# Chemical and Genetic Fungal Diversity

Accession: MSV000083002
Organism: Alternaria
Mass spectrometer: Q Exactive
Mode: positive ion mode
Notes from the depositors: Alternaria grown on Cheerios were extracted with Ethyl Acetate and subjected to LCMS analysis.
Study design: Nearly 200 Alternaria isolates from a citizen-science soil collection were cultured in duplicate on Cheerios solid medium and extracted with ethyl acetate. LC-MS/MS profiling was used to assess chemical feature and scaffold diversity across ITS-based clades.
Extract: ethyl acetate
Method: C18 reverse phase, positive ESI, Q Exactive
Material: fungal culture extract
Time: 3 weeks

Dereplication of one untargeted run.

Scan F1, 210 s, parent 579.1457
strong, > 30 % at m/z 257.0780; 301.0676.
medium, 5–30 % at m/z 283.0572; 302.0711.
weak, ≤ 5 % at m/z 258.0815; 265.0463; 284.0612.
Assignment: Composition C28H28NaO12+; not identified further.
Fragment ions: 301.0676 = C14H14NaO6+; 283.0572 = C14H12NaO5+; 257.0780 = C13H14NaO4+

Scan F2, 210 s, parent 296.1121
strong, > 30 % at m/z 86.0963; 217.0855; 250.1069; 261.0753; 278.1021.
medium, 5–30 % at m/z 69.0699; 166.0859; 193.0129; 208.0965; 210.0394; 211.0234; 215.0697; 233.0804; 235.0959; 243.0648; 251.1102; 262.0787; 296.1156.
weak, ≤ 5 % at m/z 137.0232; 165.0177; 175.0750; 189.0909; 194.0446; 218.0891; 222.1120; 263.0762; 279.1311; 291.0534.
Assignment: Composition C14H18NO6+; not identified further.
Fragment ions: 296.1156 = precursor; 278.1021 = C14H16NO5+; 261.0753 = C14H13O5+; 250.1069 = C13H16NO4+; 243.0648 = C14H11O4+; 235.0959 = C13H15O4+; 233.0804 = C13H13O4+; 217.0855 = C13H13O3+; 215.0697 = C13H11O3+; 211.0234 = C9H7O6+; 210.0394 = C9H8NO5+; 208.0965 = C11H14NO3+; 193.0129 = C9H5O5+; 189.0909 = C12H13O2+; 166.0859 = C9H12NO2+; 165.0177 = C8H5O4+; 137.0232 = C7H5O3+; 69.0699 = C5H9+

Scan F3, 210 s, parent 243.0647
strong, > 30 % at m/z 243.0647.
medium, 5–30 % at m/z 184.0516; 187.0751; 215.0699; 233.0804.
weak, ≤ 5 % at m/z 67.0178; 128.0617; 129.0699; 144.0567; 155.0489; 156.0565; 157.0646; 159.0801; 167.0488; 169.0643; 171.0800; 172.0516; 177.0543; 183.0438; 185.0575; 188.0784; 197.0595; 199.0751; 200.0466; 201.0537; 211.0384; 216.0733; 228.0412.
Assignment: Likely formula C14H10O4 ([M+H]+, ion C14H11O4+).
Fragment ions: 243.0647 = precursor; 215.0699 = C13H11O3+; 211.0384 = C13H7O3+; 201.0537 = C12H9O3+; 200.0466 = C12H8O3+•; 199.0751 = C13H11O2+; 197.0595 = C13H9O2+; 187.0751 = C12H11O2+; 184.0516 = C12H8O2+•; 183.0438 = C12H7O2+; 177.0543 = C10H9O3+; 171.0800 = C12H11O+; 169.0643 = C12H9O+; 167.0488 = C12H7O+; 159.0801 = C11H11O+; 157.0646 = C11H9O+; 155.0489 = C11H7O+

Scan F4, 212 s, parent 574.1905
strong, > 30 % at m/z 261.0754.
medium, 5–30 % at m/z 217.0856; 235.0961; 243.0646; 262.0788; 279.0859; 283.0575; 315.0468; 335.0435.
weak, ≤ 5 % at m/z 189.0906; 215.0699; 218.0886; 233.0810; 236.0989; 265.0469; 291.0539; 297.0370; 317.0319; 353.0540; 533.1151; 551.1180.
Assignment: Composition C28H32NO12+; not identified further. This ion alone may not settle the call.
Fragment ions: 279.0859 = C14H15O6+; 261.0754 = C14H13O5+; 243.0646 = C14H11O4+; 235.0961 = C13H15O4+; 217.0856 = C13H13O3+

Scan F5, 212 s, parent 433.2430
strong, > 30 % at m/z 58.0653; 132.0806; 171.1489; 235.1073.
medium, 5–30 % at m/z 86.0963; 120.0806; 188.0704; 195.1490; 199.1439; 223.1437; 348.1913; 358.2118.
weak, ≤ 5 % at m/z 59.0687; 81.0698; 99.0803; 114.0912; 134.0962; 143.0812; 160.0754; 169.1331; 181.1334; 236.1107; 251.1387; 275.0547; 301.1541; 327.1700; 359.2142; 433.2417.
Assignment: Likely formula C22H32N4O5 ([M+H]+, ion C22H33N4O5+). Likely class: Carboxylic acids and derivatives.
Fragment ions: 433.2417 = precursor; 358.2118 = C20H28N3O3+; 348.1913 = C18H26N3O4+; 235.1073 = C12H15N2O3+; 223.1437 = C12H19N2O2+; 199.1439 = C10H19N2O2+; 195.1490 = C11H19N2O+; 188.0704 = C11H10NO2+; 171.1489 = C9H19N2O+; 132.0806 = C9H10N+; 120.0806 = C8H10N+; 86.0963 = C5H12N+; 58.0653 = C3H8N+

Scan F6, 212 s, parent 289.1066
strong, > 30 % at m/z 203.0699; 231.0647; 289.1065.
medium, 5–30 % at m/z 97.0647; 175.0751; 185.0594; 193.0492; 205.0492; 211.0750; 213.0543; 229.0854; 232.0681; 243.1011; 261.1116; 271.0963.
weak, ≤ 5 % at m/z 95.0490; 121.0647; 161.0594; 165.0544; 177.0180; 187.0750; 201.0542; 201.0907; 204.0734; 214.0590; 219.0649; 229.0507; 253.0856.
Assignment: Composition C16H17O5+; not identified further.
Fragment ions: 289.1065 = precursor; 271.0963 = C16H15O4+; 261.1116 = C15H17O4+; 243.1011 = C15H15O3+; 231.0647 = C13H11O4+; 229.0854 = C14H13O3+; 219.0649 = C12H11O4+; 213.0543 = C13H9O3+; 211.0750 = C14H11O2+; 205.0492 = C11H9O4+; 203.0699 = C12H11O3+; 193.0492 = C10H9O4+; 185.0594 = C12H9O2+; 175.0751 = C11H11O2+; 161.0594 = C10H9O2+; 97.0647 = C6H9O+; 95.0490 = C6H7O+

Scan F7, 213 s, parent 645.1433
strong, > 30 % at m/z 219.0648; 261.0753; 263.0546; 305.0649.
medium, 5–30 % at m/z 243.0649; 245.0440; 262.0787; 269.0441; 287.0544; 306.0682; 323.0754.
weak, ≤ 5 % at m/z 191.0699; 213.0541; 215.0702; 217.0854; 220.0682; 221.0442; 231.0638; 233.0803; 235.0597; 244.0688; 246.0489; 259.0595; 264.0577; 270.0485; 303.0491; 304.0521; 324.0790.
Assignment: Composition C30H29O16+; not identified further.
Fragment ions: 323.0754 = C15H15O8+; 305.0649 = C15H13O7+; 287.0544 = C15H11O6+; 269.0441 = C15H9O5+; 263.0546 = C13H11O6+; 261.0753 = C14H13O5+; 245.0440 = C13H9O5+; 243.0649 = C14H11O4+; 219.0648 = C12H11O4+; 213.0541 = C13H9O3+; 191.0699 = C11H11O3+

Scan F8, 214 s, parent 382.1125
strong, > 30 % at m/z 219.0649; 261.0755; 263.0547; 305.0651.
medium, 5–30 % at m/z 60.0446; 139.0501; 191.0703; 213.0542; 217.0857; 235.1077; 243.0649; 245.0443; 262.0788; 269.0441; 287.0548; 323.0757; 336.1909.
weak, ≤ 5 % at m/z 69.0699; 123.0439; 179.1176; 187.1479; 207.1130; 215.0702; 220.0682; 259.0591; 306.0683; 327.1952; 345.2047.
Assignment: Likely formula C17H16O9 ([M+NH4]+, ion C17H20NO9+).
Fragment ions: 323.0757 = C15H15O8+; 305.0651 = C15H13O7+; 287.0548 = C15H11O6+; 269.0441 = C15H9O5+; 263.0547 = C13H11O6+; 261.0755 = C14H13O5+; 259.0591 = C14H11O5+; 245.0443 = C13H9O5+; 243.0649 = C14H11O4+; 219.0649 = C12H11O4+; 217.0857 = C13H13O3+; 213.0542 = C13H9O3+; 191.0703 = C11H11O3+; 69.0699 = C5H9+

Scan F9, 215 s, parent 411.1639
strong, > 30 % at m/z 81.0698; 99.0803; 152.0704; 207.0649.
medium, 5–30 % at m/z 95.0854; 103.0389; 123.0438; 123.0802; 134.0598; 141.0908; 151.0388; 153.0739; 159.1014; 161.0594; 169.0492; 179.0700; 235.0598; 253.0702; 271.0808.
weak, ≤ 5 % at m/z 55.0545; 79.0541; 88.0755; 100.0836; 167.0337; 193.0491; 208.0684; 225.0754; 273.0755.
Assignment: Likely formula C20H26O9 ([M+H]+, ion C20H27O9+).
Fragment ions: 271.0808 = C12H15O7+; 253.0702 = C12H13O6+; 235.0598 = C12H11O5+; 207.0649 = C11H11O4+; 179.0700 = C10H11O3+; 169.0492 = C8H9O4+; 167.0337 = C8H7O4+; 161.0594 = C10H9O2+; 159.1014 = C8H15O3+; 151.0388 = C8H7O3+; 141.0908 = C8H13O2+; 123.0802 = C8H11O+; 123.0438 = C7H7O2+; 103.0389 = C4H7O3+; 99.0803 = C6H11O+; 95.0854 = C7H11+; 81.0698 = C6H9+

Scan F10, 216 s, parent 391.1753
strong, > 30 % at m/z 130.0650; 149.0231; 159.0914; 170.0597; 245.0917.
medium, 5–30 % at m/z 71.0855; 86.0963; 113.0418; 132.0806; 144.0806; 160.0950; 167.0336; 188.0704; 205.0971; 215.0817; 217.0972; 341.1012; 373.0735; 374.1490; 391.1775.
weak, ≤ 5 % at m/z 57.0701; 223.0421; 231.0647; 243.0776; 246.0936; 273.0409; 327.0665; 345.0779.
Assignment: [M+H]+ of H-trp-trp-oh (C22H22N4O3); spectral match. NC(Cc1c[nH]c2ccccc12)C(=O)NC(Cc1c[nH]c2ccccc12)C(=O)O A positional isomer or stereoisomer could give the same spectrum.
Fragment ions: 391.1775 = precursor; 374.1490 = C22H20N3O3+; 245.0917 = C13H13N2O3+; 217.0972 = C12H13N2O2+; 215.0817 = C12H11N2O2+; 205.0971 = C11H13N2O2+; 188.0704 = C11H10NO2+; 170.0597 = C11H8NO+; 159.0914 = C10H11N2+ tryptophan immonium; 149.0231 = C8H5O3+; 144.0806 = C10H10N+; 132.0806 = C9H10N+; 130.0650 = C9H8N+ indolylmethyl (quinolinium); 86.0963 = C5H12N+; 71.0855 = C5H11+; 57.0701 = C4H9+

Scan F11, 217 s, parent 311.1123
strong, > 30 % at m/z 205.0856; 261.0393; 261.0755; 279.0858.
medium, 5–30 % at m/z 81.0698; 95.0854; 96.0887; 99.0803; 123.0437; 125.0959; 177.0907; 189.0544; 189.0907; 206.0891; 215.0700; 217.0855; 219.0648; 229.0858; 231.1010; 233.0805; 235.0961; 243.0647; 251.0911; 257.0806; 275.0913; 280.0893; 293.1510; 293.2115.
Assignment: Likely formula C15H18O7 ([M+H]+, ion C15H19O7+).
Fragment ions: 279.0858 = C14H15O6+; 275.0913 = C15H15O5+; 261.0755 = C14H13O5+; 257.0806 = C15H13O4+; 251.0911 = C13H15O5+; 243.0647 = C14H11O4+; 235.0961 = C13H15O4+; 233.0805 = C13H13O4+; 231.1010 = C14H15O3+; 229.0858 = C14H13O3+; 219.0648 = C12H11O4+; 217.0855 = C13H13O3+; 215.0700 = C13H11O3+; 205.0856 = C12H13O3+; 189.0907 = C12H13O2+; 189.0544 = C11H9O3+; 177.0907 = C11H13O2+; 125.0959 = C8H13O+; 123.0437 = C7H7O2+; 99.0803 = C6H11O+; 95.0854 = C7H11+; 81.0698 = C6H9+

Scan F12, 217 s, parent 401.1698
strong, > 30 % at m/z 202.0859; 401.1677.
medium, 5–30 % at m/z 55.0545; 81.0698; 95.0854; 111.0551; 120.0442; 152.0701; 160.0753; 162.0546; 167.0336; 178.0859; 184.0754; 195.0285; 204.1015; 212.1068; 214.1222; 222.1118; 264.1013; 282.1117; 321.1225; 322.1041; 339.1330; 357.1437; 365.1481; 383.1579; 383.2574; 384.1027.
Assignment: Level 4: C21H25N2O6+.
Fragment ions: 401.1677 = precursor; 365.1481 = C21H21N2O4+; 357.1437 = C19H21N2O5+; 339.1330 = C19H19N2O4+; 321.1225 = C19H17N2O3+; 282.1117 = C17H16NO3+; 264.1013 = C17H14NO2+; 222.1118 = C12H16NO3+; 214.1222 = C14H16NO+; 212.1068 = C14H14NO+; 204.1015 = C12H14NO2+; 202.0859 = C12H12NO2+; 195.0285 = C9H7O5+; 184.0754 = C12H10NO+; 178.0859 = C10H12NO2+; 167.0336 = C8H7O4+; 162.0546 = C9H8NO2+; 160.0753 = C10H10NO+; 152.0701 = C8H10NO2+; 120.0442 = C7H6NO+; 111.0551 = C5H7N2O+; 95.0854 = C7H11+; 81.0698 = C6H9+; 55.0545 = C4H7+

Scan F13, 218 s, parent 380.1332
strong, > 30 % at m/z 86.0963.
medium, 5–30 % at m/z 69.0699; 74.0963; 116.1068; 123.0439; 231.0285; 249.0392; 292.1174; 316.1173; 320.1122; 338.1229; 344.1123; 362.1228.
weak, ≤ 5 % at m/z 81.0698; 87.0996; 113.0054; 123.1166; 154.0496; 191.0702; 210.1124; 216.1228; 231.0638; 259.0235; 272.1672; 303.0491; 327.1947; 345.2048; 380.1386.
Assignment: Composition C18H22NO8+; not identified further.
Fragment ions: 362.1228 = C18H20NO7+; 344.1123 = C18H18NO6+; 338.1229 = C16H20NO7+; 320.1122 = C16H18NO6+; 316.1173 = C17H18NO5+; 292.1174 = C15H18NO5+; 249.0392 = C12H9O6+; 231.0285 = C12H7O5+; 123.0439 = C7H7O2+; 116.1068 = C6H14NO+; 86.0963 = C5H12N+; 81.0698 = C6H9+; 74.0963 = C4H12N+; 69.0699 = C5H9+

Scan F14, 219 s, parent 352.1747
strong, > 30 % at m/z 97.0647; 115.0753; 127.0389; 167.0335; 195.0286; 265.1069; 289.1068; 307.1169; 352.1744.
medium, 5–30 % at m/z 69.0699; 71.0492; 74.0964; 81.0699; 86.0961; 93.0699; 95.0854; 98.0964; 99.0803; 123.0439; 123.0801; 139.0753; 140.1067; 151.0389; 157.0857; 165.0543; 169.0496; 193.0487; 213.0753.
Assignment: Composition C18H26NO6+; not identified further.
Fragment ions: 352.1744 = precursor; 307.1169 = C16H19O6+; 289.1068 = C16H17O5+; 265.1069 = C14H17O5+; 213.0753 = C10H13O5+; 195.0286 = C9H7O5+; 193.0487 = C10H9O4+; 169.0496 = C8H9O4+; 167.0335 = C8H7O4+; 165.0543 = C9H9O3+; 157.0857 = C8H13O3+; 151.0389 = C8H7O3+; 140.1067 = C8H14NO+; 139.0753 = C8H11O2+; 127.0389 = C6H7O3+; 123.0801 = C8H11O+; 123.0439 = C7H7O2+; 115.0753 = C6H11O2+; 99.0803 = C6H11O+; 98.0964 = C6H12N+; 97.0647 = C6H9O+; 95.0854 = C7H11+; 93.0699 = C7H9+; 86.0961 = C5H12N+; 81.0699 = C6H9+; 74.0964 = C4H12N+; 71.0492 = C4H7O+; 69.0699 = C5H9+

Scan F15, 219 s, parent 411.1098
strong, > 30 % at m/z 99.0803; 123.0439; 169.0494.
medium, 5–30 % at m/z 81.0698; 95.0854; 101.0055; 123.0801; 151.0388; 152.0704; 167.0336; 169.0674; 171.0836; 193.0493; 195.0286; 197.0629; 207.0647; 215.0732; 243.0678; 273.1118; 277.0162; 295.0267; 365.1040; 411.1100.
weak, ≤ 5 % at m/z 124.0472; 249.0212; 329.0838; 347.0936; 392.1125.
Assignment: Likely formula C19H22O8S ([M+H]+, ion C19H23O8S+).
Candidates for C19H22O8S [M+H]+, with the chance of each: Cyclothiocurvularin A, CC1CCCC2SCC(O)(C(=O)O)C2C(=O)c2c(O)cc(O)cc2CC(=O)O1, p=30%; other, p=70%
Fragment ions: 411.1100 = precursor; 365.1040 = C18H21O6S+; 347.0936 = C18H19O5S+; 329.0838 = C18H17O4S+; 295.0267 = C13H11O6S+; 277.0162 = C13H9O5S+; 273.1118 = C16H17O4+; 249.0212 = C12H9O4S+; 243.0678 = C11H15O4S+; 215.0732 = C10H15O3S+; 207.0647 = C11H11O4+; 197.0629 = C10H13O2S+; 195.0286 = C9H7O5+; 193.0493 = C10H9O4+; 171.0836 = C9H15OS+; 169.0674 = C9H13OS+; 169.0494 = C8H9O4+; 167.0336 = C8H7O4+; 151.0388 = C8H7O3+; 123.0801 = C8H11O+; 123.0439 = C7H7O2+; 101.0055 = C4H5OS+; 99.0803 = C6H11O+; 95.0854 = C7H11+; 81.0698 = C6H9+

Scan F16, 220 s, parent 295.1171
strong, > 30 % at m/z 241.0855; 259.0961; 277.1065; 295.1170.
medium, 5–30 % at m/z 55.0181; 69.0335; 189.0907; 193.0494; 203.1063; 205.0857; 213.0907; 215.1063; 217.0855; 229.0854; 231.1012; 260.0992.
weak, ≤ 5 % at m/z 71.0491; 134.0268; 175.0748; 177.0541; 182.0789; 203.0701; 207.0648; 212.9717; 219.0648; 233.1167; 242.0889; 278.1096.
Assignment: Likely formula C15H18O6 ([M+H]+, ion C15H19O6+).
Candidates for C15H18O6 [M+H]+, with the chance of each: COc1cc(O)c2c(c1)C1CC(O)C(O)CC1(C)OC2=O, p=29%; Scytalol A, COc1cc(O)c2c(c1)C(O)C1CC(C)(O)OCC1C2=O, p=3%; other, p=68%
Fragment ions: 295.1170 = precursor; 277.1065 = C15H17O5+; 259.0961 = C15H15O4+; 241.0855 = C15H13O3+; 231.1012 = C14H15O3+; 229.0854 = C14H13O3+; 219.0648 = C12H11O4+; 217.0855 = C13H13O3+; 215.1063 = C14H15O2+; 213.0907 = C14H13O2+; 207.0648 = C11H11O4+; 205.0857 = C12H13O3+; 203.1063 = C13H15O2+; 193.0494 = C10H9O4+; 189.0907 = C12H13O2+; 69.0335 = C4H5O+; 55.0181 = C3H3O+

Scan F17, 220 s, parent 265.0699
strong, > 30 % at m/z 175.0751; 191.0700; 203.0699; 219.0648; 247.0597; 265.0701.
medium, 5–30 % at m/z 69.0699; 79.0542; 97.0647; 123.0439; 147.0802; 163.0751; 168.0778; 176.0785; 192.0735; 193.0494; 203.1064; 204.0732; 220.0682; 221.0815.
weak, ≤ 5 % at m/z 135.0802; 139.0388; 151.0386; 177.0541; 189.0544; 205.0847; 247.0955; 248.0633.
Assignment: Likely formula C13H12O6 ([M+H]+, ion C13H13O6+).
Candidates for C13H12O6 [M+H]+, with the chance of each: COc1cc(O)c2c(c1)C1OC(=O)CC1(C)OC2=O, p=14%; other, p=86%
Fragment ions: 265.0701 = precursor; 247.0597 = C13H11O5+; 219.0648 = C12H11O4+; 203.0699 = C12H11O3+; 193.0494 = C10H9O4+; 191.0700 = C11H11O3+; 177.0541 = C10H9O3+; 175.0751 = C11H11O2+; 163.0751 = C10H11O2+; 151.0386 = C8H7O3+; 147.0802 = C10H11O+; 139.0388 = C7H7O3+; 123.0439 = C7H7O2+; 97.0647 = C6H9O+; 79.0542 = C6H7+; 69.0699 = C5H9+

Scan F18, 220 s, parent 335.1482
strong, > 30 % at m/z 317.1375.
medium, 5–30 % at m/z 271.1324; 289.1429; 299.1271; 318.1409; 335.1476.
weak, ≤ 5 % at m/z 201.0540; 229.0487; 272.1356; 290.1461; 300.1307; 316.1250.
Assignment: Likely formula C18H22O6 ([M+H]+, ion C18H23O6+).
Candidates for C18H22O6 [M+H]+, with the chance of each: 6'-hydroxypestalotiopsone C, CC(O)CCCCCc1cc(=O)c2c(CC(=O)O)cc(O)cc2o1, p=19%; Monocillin V, CC1CC2OC2CCCCC(=O)Cc2cc(O)cc(O)c2C(=O)O1, p=5%; other, p=76%
Fragment ions: 335.1476 = precursor; 317.1375 = C18H21O5+; 299.1271 = C18H19O4+; 289.1429 = C17H21O4+; 271.1324 = C17H19O3+

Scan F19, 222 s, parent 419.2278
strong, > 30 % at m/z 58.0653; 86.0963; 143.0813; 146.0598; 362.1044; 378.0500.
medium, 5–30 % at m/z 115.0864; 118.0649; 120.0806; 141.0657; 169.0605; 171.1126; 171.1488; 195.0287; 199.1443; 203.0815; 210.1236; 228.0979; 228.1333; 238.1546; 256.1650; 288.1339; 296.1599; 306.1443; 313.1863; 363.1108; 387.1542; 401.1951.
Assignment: Likely formula C21H30N4O5 ([M+H]+, ion C21H31N4O5+).
Fragment ions: 313.1863 = C14H25N4O4+; 306.1443 = C15H20N3O4+; 296.1599 = C14H22N3O4+; 288.1339 = C15H18N3O3+; 256.1650 = C12H22N3O3+; 238.1546 = C12H20N3O2+; 228.1333 = C10H18N3O3+; 228.0979 = C9H14N3O4+; 210.1236 = C10H16N3O2+; 203.0815 = C11H11N2O2+; 199.1443 = C10H19N2O2+; 195.0287 = C9H7O5+; 171.1488 = C9H19N2O+; 171.1126 = C8H15N2O2+; 169.0605 = C7H9N2O3+; 146.0598 = C9H8NO+; 143.0813 = C6H11N2O2+; 141.0657 = C6H9N2O2+; 120.0806 = C8H10N+; 118.0649 = C8H8N+; 115.0864 = C5H11N2O+; 86.0963 = C5H12N+; 58.0653 = C3H8N+

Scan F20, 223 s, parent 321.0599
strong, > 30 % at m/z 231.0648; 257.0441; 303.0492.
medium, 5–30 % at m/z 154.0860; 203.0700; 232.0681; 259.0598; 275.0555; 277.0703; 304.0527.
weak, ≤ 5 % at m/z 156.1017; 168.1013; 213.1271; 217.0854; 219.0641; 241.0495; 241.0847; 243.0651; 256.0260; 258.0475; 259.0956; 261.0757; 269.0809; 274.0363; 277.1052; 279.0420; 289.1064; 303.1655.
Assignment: Composition C15H13O8+; not identified further.
Fragment ions: 303.0492 = C15H11O7+; 277.0703 = C14H13O6+; 275.0555 = C14H11O6+; 259.0598 = C14H11O5+; 257.0441 = C14H9O5+; 231.0648 = C13H11O4+; 203.0700 = C12H11O3+

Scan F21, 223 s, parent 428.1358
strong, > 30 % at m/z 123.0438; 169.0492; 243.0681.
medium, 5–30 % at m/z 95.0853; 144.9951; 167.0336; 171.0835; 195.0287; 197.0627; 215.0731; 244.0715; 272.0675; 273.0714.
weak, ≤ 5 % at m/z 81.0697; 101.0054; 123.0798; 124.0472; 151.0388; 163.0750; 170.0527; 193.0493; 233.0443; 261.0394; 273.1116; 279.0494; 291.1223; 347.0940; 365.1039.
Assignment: Likely formula C19H22O8S ([M+NH4]+, ion C19H26NO8S+).
Candidates for C19H22O8S [M+NH4]+, with the chance of each: Cyclothiocurvularin A, CC1CCCC2SCC(O)(C(=O)O)C2C(=O)c2c(O)cc(O)cc2CC(=O)O1, p=7%; CC1CCCC(SCC(=O)C(=O)O)CC(=O)c2c(O)cc(O)cc2CC(=O)O1 (in silico), p=3%; other, p=90%
Fragment ions: 365.1039 = C18H21O6S+; 273.1116 = C16H17O4+; 243.0681 = C11H15O4S+; 233.0443 = C12H9O5+; 215.0731 = C10H15O3S+; 197.0627 = C10H13O2S+; 195.0287 = C9H7O5+; 171.0835 = C9H15OS+; 169.0492 = C8H9O4+; 167.0336 = C8H7O4+; 144.9951 = C5H5O3S+; 123.0438 = C7H7O2+; 95.0853 = C7H11+

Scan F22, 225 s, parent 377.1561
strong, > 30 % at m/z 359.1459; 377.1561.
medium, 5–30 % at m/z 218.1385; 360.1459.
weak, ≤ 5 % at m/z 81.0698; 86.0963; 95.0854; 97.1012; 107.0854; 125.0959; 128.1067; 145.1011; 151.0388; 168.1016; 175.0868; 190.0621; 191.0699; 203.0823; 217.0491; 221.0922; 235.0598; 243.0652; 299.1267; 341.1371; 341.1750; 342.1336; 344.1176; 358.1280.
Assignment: Likely formula C18H26O7 ([M+Na]+, ion C18H26NaO7+).
Fragment ions: 377.1561 = precursor; 359.1459 = C18H24NaO6+; 299.1267 = C18H19O4+; 191.0699 = C11H11O3+
